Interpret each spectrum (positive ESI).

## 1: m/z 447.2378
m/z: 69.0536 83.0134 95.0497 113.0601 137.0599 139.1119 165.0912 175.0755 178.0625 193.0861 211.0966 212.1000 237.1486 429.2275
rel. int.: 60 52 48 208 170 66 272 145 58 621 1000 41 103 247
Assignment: Ion formula C25H35O7+; adduct and structure open. Collision energy 27.5.
Assigned peaks: m/z 429.2275 C25H33O6+ (loss of H2O) | m/z 237.1486 C14H21O3+ | m/z 211.0966 C11H15O4+ | m/z 193.0861 C11H13O3+ | m/z 175.0755 C11H11O2+ | m/z 165.0912 C10H13O2+ | m/z 139.1119 C9H15O+ | m/z 137.0599 C8H9O2+ | m/z 113.0601 C6H9O2+ | m/z 95.0497 C6H7O+ | m/z 83.0134 C4H3O2+

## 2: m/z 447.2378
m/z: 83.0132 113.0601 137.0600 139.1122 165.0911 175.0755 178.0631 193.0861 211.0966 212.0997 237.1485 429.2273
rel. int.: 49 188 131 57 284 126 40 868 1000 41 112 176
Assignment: Ion formula C25H35O7+; adduct and structure open. Collision energy 27.5.
Assigned peaks: m/z 429.2273 C25H33O6+ (loss of H2O) | m/z 237.1485 C14H21O3+ | m/z 211.0966 C11H15O4+ | m/z 193.0861 C11H13O3+ | m/z 175.0755 C11H11O2+ | m/z 165.0911 C10H13O2+ | m/z 139.1122 C9H15O+ | m/z 137.0600 C8H9O2+ | m/z 113.0601 C6H9O2+ | m/z 83.0132 C4H3O2+

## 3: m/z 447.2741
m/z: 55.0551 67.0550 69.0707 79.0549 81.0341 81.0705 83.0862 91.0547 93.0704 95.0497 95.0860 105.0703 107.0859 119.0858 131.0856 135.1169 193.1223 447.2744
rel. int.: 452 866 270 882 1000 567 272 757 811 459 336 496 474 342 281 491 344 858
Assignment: Ion formula C26H39O6+; adduct and structure open. Collision energy 27.5.
Assigned peaks: m/z 447.2744 C26H39O6+ precursor | m/z 193.1223 C12H17O2+ | m/z 135.1169 C10H15+ | m/z 131.0856 C10H11+ | m/z 119.0858 C9H11+ | m/z 107.0859 C8H11+ | m/z 105.0703 C8H9+ | m/z 95.0860 C7H11+ | m/z 95.0497 C6H7O+ | m/z 93.0704 C7H9+ | m/z 91.0547 C7H7+ | m/z 83.0862 C6H11+ | m/z 81.0705 C6H9+ | m/z 81.0341 C5H5O+ | m/z 79.0549 C6H7+ | m/z 69.0707 C5H9+ | m/z 67.0550 C5H7+ | m/z 55.0551 C4H7+

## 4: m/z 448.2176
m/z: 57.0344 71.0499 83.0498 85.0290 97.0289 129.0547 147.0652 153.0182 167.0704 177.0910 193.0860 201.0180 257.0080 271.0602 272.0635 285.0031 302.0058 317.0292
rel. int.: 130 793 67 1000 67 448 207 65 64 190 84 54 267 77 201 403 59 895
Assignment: Likely formula C20H30O10 ([M+NH4]+, ion C20H34NO10+). Collision energy 27.5.
Assigned peaks: m/z 193.0860 C11H13O3+ | m/z 177.0910 C11H13O2+ | m/z 167.0704 C9H11O3+ | m/z 153.0182 C7H5O4+ | m/z 147.0652 C6H11O4+ | m/z 129.0547 C6H9O3+ | m/z 97.0289 C5H5O2+ | m/z 85.0290 C4H5O2+ | m/z 83.0498 C5H7O+ | m/z 71.0499 C4H7O+ | m/z 57.0344 C3H5O+
Structure candidates for C20H30O10 [M+NH4]+, most likely first: OC1COC(COCC2OC(OCCc3ccccc3)C(O)C(O)C2O)C(O)C1O, p=0.08 | 2-Phenylethyl D-rutinoside, CC1OC(OCC2OC(OCCc3ccccc3)C(O)C(O)C2O)C(O)C(O)C1O, p=0.07 | CC1(O)COC(OCC2OC(OCCc3ccccc3)C(O)C(O)C2O)C(O)C1O, p=0.06 | CCc1ccc(OC2OC(COC3OC(C)C(O)C(O)C3O)C(O)C(O)C2O)cc1 (in silico), p=0.05 | something else, p=0.74

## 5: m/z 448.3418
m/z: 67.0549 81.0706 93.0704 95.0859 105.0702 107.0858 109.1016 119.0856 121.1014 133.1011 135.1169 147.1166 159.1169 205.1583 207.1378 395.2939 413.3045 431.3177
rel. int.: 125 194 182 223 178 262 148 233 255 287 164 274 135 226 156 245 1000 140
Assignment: Ion formula C27H46NO4+; adduct and structure open. Collision energy 27.5.
Assigned peaks: m/z 431.3177 C27H43O4+ (loss of NH3) | m/z 413.3045 C27H41O3+ (loss of H2O + NH3) | m/z 395.2939 C27H39O2+ (loss of 2 H2O + NH3) | m/z 207.1378 C13H19O2+ | m/z 205.1583 C14H21O+ | m/z 159.1169 C12H15+ | m/z 147.1166 C11H15+ | m/z 135.1169 C10H15+ | m/z 133.1011 C10H13+ | m/z 121.1014 C9H13+ | m/z 119.0856 C9H11+ | m/z 109.1016 C8H13+ | m/z 107.0858 C8H11+ | m/z 105.0702 C8H9+ | m/z 95.0859 C7H11+ | m/z 93.0704 C7H9+ | m/z 81.0706 C6H9+ | m/z 67.0549 C5H7+

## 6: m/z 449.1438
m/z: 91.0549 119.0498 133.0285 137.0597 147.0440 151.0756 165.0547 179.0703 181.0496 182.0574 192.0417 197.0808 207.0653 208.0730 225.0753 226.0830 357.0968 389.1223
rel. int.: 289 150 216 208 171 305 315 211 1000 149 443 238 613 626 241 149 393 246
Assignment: Ion formula C22H25O10+; adduct and structure open. Likely class: Organooxygen compounds. Collision energy 27.5.
Assigned peaks: m/z 389.1223 C20H21O8+ (loss of C2H4O2) | m/z 357.0968 C19H17O7+ (loss of C3H8O3) | m/z 226.0830 C11H14O5+• | m/z 225.0753 C11H13O5+ | m/z 208.0730 C11H12O4+• | m/z 207.0653 C11H11O4+ | m/z 197.0808 C10H13O4+ | m/z 192.0417 C10H8O4+• | m/z 182.0574 C9H10O4+• | m/z 181.0496 C9H9O4+ | m/z 179.0703 C10H11O3+ | m/z 165.0547 C9H9O3+ | m/z 151.0756 C9H11O2+ | m/z 147.0440 C9H7O2+ | m/z 137.0597 C8H9O2+ | m/z 133.0285 C8H5O2+ | m/z 119.0498 C8H7O+ | m/z 91.0549 C7H7+

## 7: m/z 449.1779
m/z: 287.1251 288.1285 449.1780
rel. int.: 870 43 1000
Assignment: Likely formula C21H30O9 ([M+Na]+, ion C21H30NaO9+). Collision energy 27.5.
Assigned peaks: m/z 449.1780 C21H30NaO9+ precursor | m/z 287.1251 C15H20NaO4+

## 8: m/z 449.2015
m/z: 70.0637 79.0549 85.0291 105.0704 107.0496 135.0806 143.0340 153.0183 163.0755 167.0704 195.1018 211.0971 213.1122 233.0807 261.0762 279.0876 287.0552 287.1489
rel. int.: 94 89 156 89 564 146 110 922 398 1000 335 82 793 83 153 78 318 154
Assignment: Likely formula C20H32O11 ([M+H]+, ion C20H33O11+). Collision energy 27.5.
Assigned peaks: m/z 287.1489 C14H23O6+ | m/z 233.0807 C13H13O4+ | m/z 213.1122 C11H17O4+ | m/z 211.0971 C11H15O4+ | m/z 195.1018 C11H15O3+ | m/z 167.0704 C9H11O3+ | m/z 163.0755 C10H11O2+ | m/z 153.0183 C7H5O4+ | m/z 143.0340 C6H7O4+ | m/z 135.0806 C9H11O+ | m/z 107.0496 C7H7O+ | m/z 105.0704 C8H9+ | m/z 85.0291 C4H5O2+ | m/z 79.0549 C6H7+

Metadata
Study organism: Callistemon rigidus
Mass spectrometer: Q Exactive
Title: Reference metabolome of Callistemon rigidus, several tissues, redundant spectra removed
